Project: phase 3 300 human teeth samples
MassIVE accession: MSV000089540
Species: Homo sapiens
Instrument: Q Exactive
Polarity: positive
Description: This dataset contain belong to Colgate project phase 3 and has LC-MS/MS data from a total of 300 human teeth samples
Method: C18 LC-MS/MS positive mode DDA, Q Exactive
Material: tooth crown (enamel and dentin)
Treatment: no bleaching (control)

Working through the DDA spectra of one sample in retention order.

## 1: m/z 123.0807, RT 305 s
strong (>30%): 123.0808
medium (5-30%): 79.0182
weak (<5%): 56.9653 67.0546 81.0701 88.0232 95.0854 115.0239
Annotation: Main product ions: 95.0854 C7H11+, 81.0701 C6H9+, 79.0182 C5H3O+, 67.0546 C5H7+. Ion C8H11O+, likely [M+H]+ of C8H10O; structure open.

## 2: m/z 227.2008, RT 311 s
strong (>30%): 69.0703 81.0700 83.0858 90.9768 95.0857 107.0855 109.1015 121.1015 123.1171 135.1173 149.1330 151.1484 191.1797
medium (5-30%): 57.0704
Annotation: Peaks explained: 151.1484 C11H19+, 109.1015 C8H13+, 95.0857 C7H11+. Ion C14H27O2+, likely [M+H]+ of C14H26O2; structure open.

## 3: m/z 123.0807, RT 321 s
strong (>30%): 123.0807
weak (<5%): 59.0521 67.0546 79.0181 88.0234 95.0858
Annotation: Main product ions: 95.0858 C7H11+, 79.0181 C5H3O+, 67.0546 C5H7+. Ion C8H11O+, likely [M+H]+ of C8H10O; structure open.
Possible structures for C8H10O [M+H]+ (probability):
2-Phenylethanol, OCCc1ccccc1 (43%)
4-Methylbenzyl alcohol, Cc1ccc(CO)cc1 (10%)
2-Methylbenzyl alcohol, Cc1ccccc1CO (5%)
not listed (42%)

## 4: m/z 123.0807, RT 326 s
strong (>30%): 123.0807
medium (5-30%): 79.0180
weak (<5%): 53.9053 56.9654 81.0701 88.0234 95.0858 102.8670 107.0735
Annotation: Peaks explained: 95.0858 C7H11+, 81.0701 C6H9+, 79.0180 C5H3O+. Ion C8H11O+, likely [M+H]+ of C8H10O; structure open.

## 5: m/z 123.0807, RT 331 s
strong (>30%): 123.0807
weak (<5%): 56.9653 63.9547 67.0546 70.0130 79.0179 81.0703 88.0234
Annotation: Peaks explained: 81.0703 C6H9+, 79.0179 C5H3O+. Ion C8H11O+, likely [M+H]+ of C8H10O; structure open.

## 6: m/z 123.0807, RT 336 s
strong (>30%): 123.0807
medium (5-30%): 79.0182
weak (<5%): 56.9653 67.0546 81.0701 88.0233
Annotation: Peaks explained: 81.0701 C6H9+, 79.0182 C5H3O+, 67.0546 C5H7+. Ion C8H11O+, likely [M+H]+ of C8H10O; structure open.
Possible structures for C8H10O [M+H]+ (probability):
4-Methylbenzyl alcohol, Cc1ccc(CO)cc1 (30%)
Benzyl methyl ether, COCc1ccccc1 (3%)
not listed (67%)

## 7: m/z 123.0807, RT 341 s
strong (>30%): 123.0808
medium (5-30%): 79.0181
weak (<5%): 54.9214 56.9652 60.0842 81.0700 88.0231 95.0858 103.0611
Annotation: Peaks explained: 95.0858 C7H11+, 81.0700 C6H9+, 79.0181 C5H3O+. Ion C8H11O+, likely [M+H]+ of C8H10O; structure open.

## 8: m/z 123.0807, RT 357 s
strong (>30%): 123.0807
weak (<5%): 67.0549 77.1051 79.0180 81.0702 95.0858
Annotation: Fragments: 95.0858 C7H11+, 81.0702 C6H9+, 79.0180 C5H3O+, 67.0549 C5H7+. Ion C8H11O+, likely [M+H]+ of C8H10O; structure open.
Possible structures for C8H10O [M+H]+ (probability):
bicyclo[3.1.1]hept-3-ene-1-carbaldehyde, O=CC12CC=CC(C1)C2 (10%)
2-methylcyclohexa-2,4-diene-1-carbaldehyde, CC1=CC=CCC1C=O (4%)
2-Phenylethanol, OCCc1ccccc1 (3%)
not listed (83%)

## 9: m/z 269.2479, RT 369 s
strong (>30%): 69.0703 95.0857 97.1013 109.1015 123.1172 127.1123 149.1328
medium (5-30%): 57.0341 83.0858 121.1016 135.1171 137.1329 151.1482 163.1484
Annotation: Fragments: 127.1123 C8H15O+, 123.1172 C9H15+, 109.1015 C8H13+, 97.1013 C7H13+, 95.0857 C7H11+, 69.0703 C5H9+. Ion C17H33O2+, likely [M+H]+ of C17H32O2; structure open.
Possible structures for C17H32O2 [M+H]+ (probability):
CC(O)CC1C(C)(O)CCC2C(C)(C)CCCC21C (16%)
not listed (84%)

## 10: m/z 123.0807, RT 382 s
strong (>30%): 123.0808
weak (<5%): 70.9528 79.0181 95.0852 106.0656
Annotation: Fragment formulas: 95.0852 C7H11+, 79.0181 C5H3O+. Ion formula C8H11O+; adduct and structure open. May be an in-source fragment.

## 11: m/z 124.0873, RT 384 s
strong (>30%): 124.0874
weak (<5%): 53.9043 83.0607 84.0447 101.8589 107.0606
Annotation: Fragments: 107.0606 C6H7N2+, 83.0607 C4H7N2+. Ion formula C6H10N3+; adduct and structure open. Likely class: Diazines.

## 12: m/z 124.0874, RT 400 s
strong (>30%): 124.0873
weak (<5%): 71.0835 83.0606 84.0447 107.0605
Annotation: Fragments: 107.0605 C6H7N2+, 83.0606 C4H7N2+. Ion formula C6H10N3+; adduct and structure open. Likely class: Diazines.
